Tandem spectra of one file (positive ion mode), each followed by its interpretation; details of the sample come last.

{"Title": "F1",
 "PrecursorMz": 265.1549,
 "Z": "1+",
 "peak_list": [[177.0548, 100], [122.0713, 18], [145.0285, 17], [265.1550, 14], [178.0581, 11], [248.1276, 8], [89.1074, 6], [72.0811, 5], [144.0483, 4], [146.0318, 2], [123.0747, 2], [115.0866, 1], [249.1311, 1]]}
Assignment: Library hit: Feruloylputrescine; C14H20N2O3; [M+H]+; COc1cc(C=CC(=O)NCCCCN)ccc1O. Eluted at 98 s.
Annotated peaks: m/z 265.1550 C14H21N2O3+ precursor; m/z 248.1276 C14H18NO3+ loss of NH3; m/z 177.0548 C10H9O3+ feruloyl acylium; m/z 145.0285 C9H5O2+; m/z 115.0866 C5H11N2O+ (piece *C(=O)NCCCCN); m/z 89.1074 C4H13N2+ (piece *NCCCCN); m/z 72.0811 C4H10N+ (piece *CCCCN)

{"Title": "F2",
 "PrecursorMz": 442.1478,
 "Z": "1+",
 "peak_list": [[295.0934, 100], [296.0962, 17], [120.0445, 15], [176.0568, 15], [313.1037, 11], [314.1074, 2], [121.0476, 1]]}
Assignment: [M+H]+ of folic acid (C19H19N7O6); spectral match. c1(C(=O)NC(CCC(=O)O)C(=O)O)ccc(NCc2cnc3[nH]c(N)nc(=O)c3n2)cc1. Eluted at 104 s.
Annotated peaks: m/z 313.1037 C14H13N6O3+; m/z 120.0445 C7H6NO+

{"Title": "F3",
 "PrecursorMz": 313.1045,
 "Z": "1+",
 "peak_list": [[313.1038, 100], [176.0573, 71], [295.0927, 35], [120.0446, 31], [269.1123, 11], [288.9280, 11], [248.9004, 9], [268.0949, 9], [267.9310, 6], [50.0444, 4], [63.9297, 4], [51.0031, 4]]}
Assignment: Pteroic acid, Nc1nc(O)c2nc(CNc3ccc(C(=O)O)cc3)cnc2n1; C14H12N6O3, [M+H]+. No standard was run. Eluted at 105 s.
Candidates for C14H12N6O3 [M+H]+, with the chance of each: Pteroic acid, Nc1nc(O)c2nc(CNc3ccc(C(=O)O)cc3)cnc2n1, p=92%; not listed, p=8%
Annotated peaks: m/z 313.1038 C14H13N6O3+ precursor; m/z 295.0927 C14H11N6O2+ loss of H2O; m/z 176.0573 C7H6N5O+ (piece *Cc1cnc2nc(N)nc(O)c2n1); m/z 120.0446 C7H6NO+

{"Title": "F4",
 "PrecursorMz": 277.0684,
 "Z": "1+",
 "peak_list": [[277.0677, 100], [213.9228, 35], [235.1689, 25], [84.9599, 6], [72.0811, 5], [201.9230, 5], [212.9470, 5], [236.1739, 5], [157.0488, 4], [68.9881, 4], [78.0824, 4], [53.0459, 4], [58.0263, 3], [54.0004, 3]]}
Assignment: Unknown. Eluted at 115 s.

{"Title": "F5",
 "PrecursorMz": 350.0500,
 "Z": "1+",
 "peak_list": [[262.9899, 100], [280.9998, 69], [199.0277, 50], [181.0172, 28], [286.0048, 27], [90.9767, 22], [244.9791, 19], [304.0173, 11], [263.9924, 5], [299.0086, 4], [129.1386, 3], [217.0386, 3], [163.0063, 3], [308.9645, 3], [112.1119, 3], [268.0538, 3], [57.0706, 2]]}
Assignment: Unknown. Eluted at 117 s.

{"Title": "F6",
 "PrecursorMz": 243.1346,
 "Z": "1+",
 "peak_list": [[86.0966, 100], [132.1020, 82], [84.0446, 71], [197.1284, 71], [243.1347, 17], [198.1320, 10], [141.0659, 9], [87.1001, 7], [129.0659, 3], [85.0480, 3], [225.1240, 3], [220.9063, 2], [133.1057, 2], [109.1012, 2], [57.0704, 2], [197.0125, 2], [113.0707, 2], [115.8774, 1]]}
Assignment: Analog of Pyroglutamylvaline (CC(C)C(NC(=O)C1CCC(=O)N1)C(=O)O); mass difference +14.0157, +CH2. Formula C11H18N2O4, [M+H]+. Suggests one more CH2 (methylated form or homolog). Treat the relationship as a lead only. Eluted at 118 s.
Annotated peaks: m/z 243.1347 C11H19N2O4+ precursor; m/z 225.1240 C11H17N2O3+ loss of H2O; m/z 197.1284 C10H17N2O2+ loss of CH2O2; m/z 132.1020 C6H14NO2+; m/z 129.0659 C5H9N2O2+; m/z 86.0966 C5H12N+; m/z 84.0446 C4H6NO+

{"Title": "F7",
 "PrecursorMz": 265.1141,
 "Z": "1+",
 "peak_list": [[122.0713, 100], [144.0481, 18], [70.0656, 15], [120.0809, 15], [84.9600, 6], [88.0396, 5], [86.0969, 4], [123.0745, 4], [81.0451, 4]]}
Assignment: The ion is C12H17N4OS+. Eluted at 118 s.
Annotated peaks: m/z 144.0481 C6H10NOS+; m/z 122.0713 C6H8N3+; m/z 120.0809 C8H10N+; m/z 86.0969 C5H12N+; m/z 70.0656 C4H8N+

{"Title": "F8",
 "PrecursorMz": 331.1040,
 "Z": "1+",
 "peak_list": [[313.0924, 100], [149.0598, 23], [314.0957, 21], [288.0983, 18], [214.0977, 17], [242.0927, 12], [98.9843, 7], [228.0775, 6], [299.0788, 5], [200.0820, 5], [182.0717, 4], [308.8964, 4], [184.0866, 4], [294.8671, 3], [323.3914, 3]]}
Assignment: C15H15N4O5+; most likely C15H14N4O5 as [M+H]+. No structure assigned. Eluted at 127 s.
Annotated peaks: m/z 313.0924 C15H13N4O4+ loss of H2O; m/z 299.0788 C14H11N4O4+ loss of CH4O; m/z 288.0983 C14H14N3O4+ loss of HNCO; m/z 242.0927 C13H12N3O2+ loss of C2H3NO3; m/z 228.0775 C12H10N3O2+; m/z 214.0977 C12H12N3O+; m/z 200.0820 C11H10N3O+; m/z 182.0717 C11H8N3+; m/z 149.0598 C9H9O2+

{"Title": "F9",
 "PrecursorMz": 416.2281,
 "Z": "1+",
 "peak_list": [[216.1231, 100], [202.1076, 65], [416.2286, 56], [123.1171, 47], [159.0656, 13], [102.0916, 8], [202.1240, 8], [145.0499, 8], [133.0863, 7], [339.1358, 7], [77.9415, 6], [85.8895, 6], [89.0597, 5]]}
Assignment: C20H34NO8+; most likely C20H33NO8 as [M+H]+. No structure assigned. Eluted at 130 s.
Annotated peaks: m/z 416.2286 C20H34NO8+ precursor; m/z 216.1231 C10H18NO4+; m/z 202.1240 C13H16NO+; m/z 202.1076 C9H16NO4+; m/z 159.0656 C7H11O4+; m/z 145.0499 C6H9O4+; m/z 133.0863 C6H13O3+; m/z 123.1171 C9H15+; m/z 102.0916 C5H12NO+; m/z 89.0597 C4H9O2+

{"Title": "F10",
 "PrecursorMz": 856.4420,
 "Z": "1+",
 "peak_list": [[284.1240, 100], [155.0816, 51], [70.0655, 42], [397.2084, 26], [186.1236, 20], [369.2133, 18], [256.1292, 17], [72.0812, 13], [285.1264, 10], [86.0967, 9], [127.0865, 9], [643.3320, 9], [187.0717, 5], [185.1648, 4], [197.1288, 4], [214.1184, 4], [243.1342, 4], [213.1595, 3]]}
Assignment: C37H62N9O14+; most likely C37H61N9O14 as [M+H]+. No structure assigned. Eluted at 133 s.
Annotated peaks: m/z 197.1288 C10H17N2O2+; m/z 186.1236 C8H16N3O2+; m/z 185.1648 C10H21N2O+; m/z 155.0816 C7H11N2O2+; m/z 127.0865 C6H11N2O+; m/z 86.0967 C5H12N+; m/z 72.0812 C4H10N+; m/z 70.0655 C4H8N+

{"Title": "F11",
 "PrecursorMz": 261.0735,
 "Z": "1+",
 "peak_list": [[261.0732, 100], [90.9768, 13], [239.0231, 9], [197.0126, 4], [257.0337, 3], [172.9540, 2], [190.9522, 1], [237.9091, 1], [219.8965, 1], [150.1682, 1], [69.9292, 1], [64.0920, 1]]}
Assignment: Unassigned. Eluted at 134 s.

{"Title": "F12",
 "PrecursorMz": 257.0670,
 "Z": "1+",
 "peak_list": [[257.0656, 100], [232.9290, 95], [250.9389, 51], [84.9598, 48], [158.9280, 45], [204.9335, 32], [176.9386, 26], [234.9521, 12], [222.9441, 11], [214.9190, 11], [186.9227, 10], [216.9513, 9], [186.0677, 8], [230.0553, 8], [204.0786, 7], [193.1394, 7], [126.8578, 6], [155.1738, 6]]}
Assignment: Unassigned. Eluted at 139 s.

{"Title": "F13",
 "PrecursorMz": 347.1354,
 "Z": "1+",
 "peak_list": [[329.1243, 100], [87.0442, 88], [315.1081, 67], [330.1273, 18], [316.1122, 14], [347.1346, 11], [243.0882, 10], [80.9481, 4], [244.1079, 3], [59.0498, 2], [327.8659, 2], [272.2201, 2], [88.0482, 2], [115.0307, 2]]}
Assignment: C16H19N4O5+; most likely C16H18N4O5 as [M+H]+. No structure assigned. Eluted at 141 s.
Annotated peaks: m/z 347.1346 C16H19N4O5+ precursor; m/z 329.1243 C16H17N4O4+ loss of H2O; m/z 315.1081 C15H15N4O4+ loss of CH4O; m/z 243.0882 C12H11N4O2+; m/z 87.0442 C4H7O2+

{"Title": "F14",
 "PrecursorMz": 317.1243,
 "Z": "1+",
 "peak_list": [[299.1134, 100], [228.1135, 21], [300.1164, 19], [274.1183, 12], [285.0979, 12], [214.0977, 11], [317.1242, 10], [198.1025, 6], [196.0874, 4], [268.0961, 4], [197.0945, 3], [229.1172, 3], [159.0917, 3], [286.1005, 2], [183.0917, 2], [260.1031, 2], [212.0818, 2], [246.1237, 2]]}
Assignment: C15H17N4O4+; most likely C15H16N4O4 as [M+H]+. No structure assigned. Class: Pteridines and derivatives. Eluted at 149 s.
Annotated peaks: m/z 317.1242 C15H17N4O4+ precursor; m/z 299.1134 C15H15N4O3+ loss of H2O; m/z 285.0979 C14H13N4O3+ loss of CH4O; m/z 274.1183 C14H16N3O3+ loss of HNCO; m/z 228.1135 C13H14N3O+ loss of C2H3NO3; m/z 214.0977 C12H12N3O+; m/z 198.1025 C12H12N3+

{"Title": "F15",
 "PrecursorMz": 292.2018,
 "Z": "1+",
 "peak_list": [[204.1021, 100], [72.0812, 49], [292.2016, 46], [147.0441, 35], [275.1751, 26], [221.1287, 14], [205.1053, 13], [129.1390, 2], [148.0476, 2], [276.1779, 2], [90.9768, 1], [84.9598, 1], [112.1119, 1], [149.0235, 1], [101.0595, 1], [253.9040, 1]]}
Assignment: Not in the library, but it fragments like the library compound (NCCCCNCCCNC(=O)C=Cc1ccccc1) offset by +15.9949 = +O. Formula C16H25N3O2, [M+H]+. Reads as an extra oxygen (hydroxylated or oxidized form). Eluted at 152 s.
Annotated peaks: m/z 292.2016 C16H26N3O2+ precursor; m/z 275.1751 C16H23N2O2+ loss of NH3; m/z 221.1287 C12H17N2O2+ loss of C4H9N; m/z 204.1021 C12H14NO2+ loss of C4H12N2; m/z 147.0441 C9H7O2+; m/z 112.1119 C7H14N+; m/z 72.0812 C4H10N+

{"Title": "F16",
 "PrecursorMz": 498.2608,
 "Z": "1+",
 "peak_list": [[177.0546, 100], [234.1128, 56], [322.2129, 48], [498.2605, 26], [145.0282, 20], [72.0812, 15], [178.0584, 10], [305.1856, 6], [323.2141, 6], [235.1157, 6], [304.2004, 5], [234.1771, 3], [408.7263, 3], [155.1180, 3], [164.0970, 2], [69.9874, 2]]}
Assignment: Di-feruloyl-spermidine, C27H35N3O6, [M+H]+, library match (level 2). SMILES COc1cc(C=CC(=O)NCCCCNCCCNC(=O)C=Cc2ccc(O)c(OC)c2)ccc1O. Eluted at 155 s.
Annotated peaks: m/z 498.2605 C27H36N3O6+ precursor; m/z 322.2129 C17H28N3O3+; m/z 305.1856 C17H25N2O3+; m/z 234.1128 C13H16NO3+ (piece *CCCNC(=O)C=Cc1ccc(O)c(OC)c1); m/z 177.0546 C10H9O3+ feruloyl acylium; m/z 145.0282 C9H5O2+

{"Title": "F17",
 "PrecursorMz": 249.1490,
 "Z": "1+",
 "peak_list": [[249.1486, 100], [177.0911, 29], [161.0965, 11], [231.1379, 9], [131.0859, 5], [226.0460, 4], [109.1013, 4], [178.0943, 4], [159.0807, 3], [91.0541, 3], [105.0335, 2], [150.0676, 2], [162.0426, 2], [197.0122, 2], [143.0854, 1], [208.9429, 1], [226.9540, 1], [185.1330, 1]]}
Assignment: The ion is C15H21O3+. Eluted at 158 s.
Annotated peaks: m/z 249.1486 C15H21O3+ precursor; m/z 231.1379 C15H19O2+ loss of H2O; m/z 177.0911 C11H13O2+ loss of C4H8O; m/z 161.0965 C11H13O+ loss of C4H8O2; m/z 159.0807 C11H11O+ loss of C4H10O2; m/z 143.0854 C11H11+; m/z 131.0859 C10H11+; m/z 109.1013 C8H13+; m/z 105.0335 C7H5O+; m/z 91.0541 C7H7+

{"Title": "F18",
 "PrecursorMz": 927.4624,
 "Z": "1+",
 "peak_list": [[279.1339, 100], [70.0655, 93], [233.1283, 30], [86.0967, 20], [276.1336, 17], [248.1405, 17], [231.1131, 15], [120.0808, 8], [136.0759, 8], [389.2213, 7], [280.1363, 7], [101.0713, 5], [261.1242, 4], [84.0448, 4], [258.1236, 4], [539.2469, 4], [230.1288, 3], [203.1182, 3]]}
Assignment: C48H63N8O11+; most likely C48H62N8O11 as [M+H]+. No structure assigned. Eluted at 180 s.
Annotated peaks: m/z 276.1336 C14H18N3O3+; m/z 261.1242 C14H17N2O3+; m/z 258.1236 C14H16N3O2+; m/z 248.1405 C13H18N3O2+; m/z 233.1283 C13H17N2O2+; m/z 231.1131 C13H15N2O2+; m/z 136.0759 C8H10NO+; m/z 120.0808 C8H10N+; m/z 101.0713 C4H9N2O+; m/z 86.0967 C5H12N+; m/z 84.0448 C4H6NO+; m/z 70.0655 C4H8N+

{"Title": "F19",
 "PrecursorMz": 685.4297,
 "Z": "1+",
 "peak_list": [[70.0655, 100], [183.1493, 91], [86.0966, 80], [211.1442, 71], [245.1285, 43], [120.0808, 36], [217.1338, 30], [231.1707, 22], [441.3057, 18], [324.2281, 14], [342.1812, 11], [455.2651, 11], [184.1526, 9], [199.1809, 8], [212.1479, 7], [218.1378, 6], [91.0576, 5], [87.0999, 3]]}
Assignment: C36H57N6O7+; most likely C36H56N6O7 as [M+H]+. No structure assigned. Eluted at 198 s.
Annotated peaks: m/z 455.2651 C25H35N4O4+; m/z 342.1812 C19H24N3O3+; m/z 324.2281 C17H30N3O3+; m/z 245.1285 C14H17N2O2+; m/z 231.1707 C11H23N2O3+; m/z 217.1338 C13H17N2O+; m/z 211.1442 C11H19N2O2+; m/z 199.1809 C11H23N2O+; m/z 183.1493 C10H19N2O+; m/z 120.0808 C8H10N+; m/z 86.0966 C5H12N+; m/z 70.0655 C4H8N+

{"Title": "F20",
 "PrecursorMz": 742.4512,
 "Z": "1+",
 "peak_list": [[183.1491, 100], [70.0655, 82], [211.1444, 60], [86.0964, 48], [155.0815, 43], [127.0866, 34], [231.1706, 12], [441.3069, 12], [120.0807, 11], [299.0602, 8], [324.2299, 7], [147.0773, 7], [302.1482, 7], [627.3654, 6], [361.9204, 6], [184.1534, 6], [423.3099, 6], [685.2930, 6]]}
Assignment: C38H60N7O8+; most likely C38H59N7O8 as [M+H]+. No structure assigned. Eluted at 200 s.
Candidates for C38H59N7O8 [M+H]+, with the chance of each: CCC(C)C(NC(=O)C(NC(=O)C1CCCN1C(=O)C(Cc1ccccc1)NC(=O)C1CCCN1C(=O)CN)C(C)CC)C(=O)NC(C(=O)O)C(C)C, p=48%; CCC(C)C(NC(=O)C1CCCN1C(=O)C(Cc1ccccc1)NC(=O)C1CCCN1C(=O)CN)C(=O)NC(CC(C)C)C(=O)NC(C(=O)O)C(C)C, p=12%; not listed, p=40%
Annotated peaks: m/z 441.3069 C22H41N4O5+; m/z 231.1706 C11H23N2O3+; m/z 211.1444 C11H19N2O2+; m/z 183.1491 C10H19N2O+; m/z 155.0815 C7H11N2O2+; m/z 147.0773 C5H11N2O3+; m/z 127.0866 C6H11N2O+; m/z 120.0807 C8H10N+; m/z 86.0964 C5H12N+; m/z 70.0655 C4H8N+

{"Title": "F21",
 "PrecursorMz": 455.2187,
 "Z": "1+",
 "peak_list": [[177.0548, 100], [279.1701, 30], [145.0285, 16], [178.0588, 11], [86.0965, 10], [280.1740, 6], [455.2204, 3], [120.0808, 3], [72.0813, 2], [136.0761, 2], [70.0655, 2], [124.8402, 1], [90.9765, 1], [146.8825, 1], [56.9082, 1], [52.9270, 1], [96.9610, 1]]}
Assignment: C25H31N2O6+; most likely C25H30N2O6 as [M+H]+. No structure assigned. Eluted at 201 s.
Candidates for C25H30N2O6 [M+H]+, with the chance of each: COc1cc(C=CC(=O)NCCCCCNC(=O)C=Cc2ccc(O)c(OC)c2)ccc1O (in silico), p=21%; not listed, p=79%
Annotated peaks: m/z 455.2204 C25H31N2O6+ precursor; m/z 279.1701 C15H23N2O3+; m/z 177.0548 C10H9O3+; m/z 145.0285 C9H5O2+; m/z 86.0965 C5H12N+

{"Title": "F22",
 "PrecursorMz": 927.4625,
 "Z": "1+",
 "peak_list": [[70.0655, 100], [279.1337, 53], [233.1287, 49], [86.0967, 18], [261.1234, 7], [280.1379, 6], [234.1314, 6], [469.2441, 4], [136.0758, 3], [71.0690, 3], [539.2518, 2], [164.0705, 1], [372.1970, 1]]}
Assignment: The ion is C48H63N8O11+. Eluted at 206 s.
Annotated peaks: m/z 261.1234 C14H17N2O3+; m/z 233.1287 C13H17N2O2+; m/z 86.0967 C5H12N+; m/z 70.0655 C4H8N+

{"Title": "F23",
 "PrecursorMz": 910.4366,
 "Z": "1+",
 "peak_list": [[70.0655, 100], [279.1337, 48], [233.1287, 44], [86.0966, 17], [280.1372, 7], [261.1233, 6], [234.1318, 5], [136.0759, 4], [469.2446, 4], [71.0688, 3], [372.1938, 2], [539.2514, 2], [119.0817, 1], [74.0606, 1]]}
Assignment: The ion is C48H60N7O11+. This ion alone may not settle the call. Eluted at 207 s.
Annotated peaks: m/z 261.1233 C14H17N2O3+; m/z 233.1287 C13H17N2O2+; m/z 86.0966 C5H12N+; m/z 70.0655 C4H8N+

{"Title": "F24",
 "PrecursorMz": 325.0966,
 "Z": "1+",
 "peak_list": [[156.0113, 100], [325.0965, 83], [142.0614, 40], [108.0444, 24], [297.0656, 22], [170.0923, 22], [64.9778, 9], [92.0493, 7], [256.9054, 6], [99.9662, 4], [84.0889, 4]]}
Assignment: C13H17N4O4S+; most likely C13H16N4O4S as [M+H]+. No structure assigned. Eluted at 210 s.
Candidates for C13H16N4O4S [M+H]+, with the chance of each: CCOc1nc(NS(=O)(=O)c2ccc(N)cc2)cc(OC)n1 (in silico), p=9%; CCOc1cc(NS(=O)(=O)c2ccc(N)cc2)nc(OC)n1 (in silico), p=5%; CCOc1cc(OC)nc(NS(=O)(=O)c2ccc(N)cc2)n1 (in silico), p=3%; not listed, p=83%
Annotated peaks: m/z 325.0965 C13H17N4O4S+ precursor; m/z 297.0656 C11H13N4O4S+ loss of C2H4; m/z 170.0923 C7H12N3O2+; m/z 156.0113 C6H6NO2S+; m/z 142.0614 C5H8N3O2+; m/z 108.0444 C6H6NO+; m/z 92.0493 C6H6N+

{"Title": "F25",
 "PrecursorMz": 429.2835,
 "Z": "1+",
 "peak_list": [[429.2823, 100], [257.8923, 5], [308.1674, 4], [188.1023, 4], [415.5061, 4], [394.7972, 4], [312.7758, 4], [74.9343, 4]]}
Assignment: No confident match or formula. Eluted at 213 s.

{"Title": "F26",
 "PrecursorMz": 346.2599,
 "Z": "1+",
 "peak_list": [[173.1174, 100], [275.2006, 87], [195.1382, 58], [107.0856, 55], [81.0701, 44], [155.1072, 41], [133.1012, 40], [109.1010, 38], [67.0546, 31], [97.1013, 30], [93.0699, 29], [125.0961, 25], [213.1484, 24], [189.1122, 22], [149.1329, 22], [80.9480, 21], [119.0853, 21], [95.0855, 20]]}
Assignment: C18H36NO5+; most likely C18H32O5 as [M+NH4]+. No structure assigned. Class: Fatty Acyls. Eluted at 215 s.
Annotated peaks: m/z 275.2006 C18H27O2+ loss of H9NO3; m/z 213.1484 C12H21O3+; m/z 189.1122 C9H17O4+; m/z 173.1174 C9H17O3+; m/z 155.1072 C9H15O2+; m/z 149.1329 C11H17+; m/z 133.1012 C10H13+; m/z 125.0961 C8H13O+; m/z 119.0853 C9H11+; m/z 109.1010 C8H13+; m/z 107.0856 C8H11+; m/z 97.1013 C7H13+; m/z 95.0855 C7H11+; m/z 93.0699 C7H9+; m/z 81.0701 C6H9+; m/z 67.0546 C5H7+

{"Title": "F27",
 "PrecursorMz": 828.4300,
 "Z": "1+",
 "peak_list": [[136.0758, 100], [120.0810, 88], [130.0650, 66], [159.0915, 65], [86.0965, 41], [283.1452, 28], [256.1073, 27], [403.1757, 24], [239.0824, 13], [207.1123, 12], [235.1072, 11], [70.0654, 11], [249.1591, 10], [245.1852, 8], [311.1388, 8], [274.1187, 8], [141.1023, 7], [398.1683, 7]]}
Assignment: The ion is C44H58N7O9+. Eluted at 222 s.
Annotated peaks: m/z 311.1388 C18H19N2O3+; m/z 283.1452 C17H19N2O2+; m/z 274.1187 C14H16N3O3+; m/z 256.1073 C14H14N3O2+; m/z 249.1591 C14H21N2O2+; m/z 245.1852 C12H25N2O3+; m/z 239.0824 C14H11N2O2+; m/z 235.1072 C12H15N2O3+; m/z 207.1123 C11H15N2O2+; m/z 159.0915 C10H11N2+; m/z 141.1023 C7H13N2O+; m/z 136.0758 C8H10NO+; m/z 130.0650 C9H8N+; m/z 120.0810 C8H10N+; m/z 86.0965 C5H12N+; m/z 70.0654 C4H8N+

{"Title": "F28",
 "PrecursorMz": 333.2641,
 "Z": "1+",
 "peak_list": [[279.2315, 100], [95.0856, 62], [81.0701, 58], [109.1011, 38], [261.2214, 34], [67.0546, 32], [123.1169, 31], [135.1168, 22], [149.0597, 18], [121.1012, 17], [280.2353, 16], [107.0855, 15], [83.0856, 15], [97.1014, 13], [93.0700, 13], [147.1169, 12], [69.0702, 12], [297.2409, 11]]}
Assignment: C18H37O5+; most likely C18H36O5 as [M+H]+. No structure assigned. Eluted at 225 s.
Annotated peaks: m/z 297.2409 C18H33O3+ loss of 2 H2O; m/z 279.2315 C18H31O2+ loss of 3 H2O; m/z 261.2214 C18H29O+ loss of H8O4; m/z 147.1169 C11H15+; m/z 135.1168 C10H15+; m/z 123.1169 C9H15+; m/z 121.1012 C9H13+; m/z 109.1011 C8H13+; m/z 107.0855 C8H11+; m/z 97.1014 C7H13+; m/z 95.0856 C7H11+; m/z 93.0700 C7H9+; m/z 83.0856 C6H11+; m/z 81.0701 C6H9+; m/z 69.0702 C5H9+; m/z 67.0546 C5H7+

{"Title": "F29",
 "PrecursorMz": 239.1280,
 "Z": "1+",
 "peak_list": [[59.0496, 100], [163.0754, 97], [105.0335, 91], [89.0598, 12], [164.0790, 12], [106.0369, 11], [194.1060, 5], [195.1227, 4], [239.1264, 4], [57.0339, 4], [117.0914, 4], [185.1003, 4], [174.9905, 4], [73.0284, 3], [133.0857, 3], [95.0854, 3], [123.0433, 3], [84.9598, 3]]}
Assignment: C13H19O4+; most likely C13H18O4 as [M+H]+. No structure assigned. Eluted at 226 s.
Candidates for C13H18O4 [M+H]+, with the chance of each: 2-[2-(2-methoxyethoxy)ethoxy]-1-phenylethanone, COCCOCCOCC(=O)c1ccccc1, p=14%; 1-(2-hydroxypropoxy)propan-2-yl benzoate, CC(O)COCC(C)OC(=O)c1ccccc1, p=9%; not listed, p=77%
Annotated peaks: m/z 239.1264 C13H19O4+ precursor; m/z 163.0754 C10H11O2+ loss of C3H8O2; m/z 105.0335 C7H5O+; m/z 89.0598 C4H9O2+; m/z 59.0496 C3H7O+

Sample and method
Instrument: Q Exactive
Run type: medium control
Treatment: control diet
Material: food
Study: ONR RatStudy
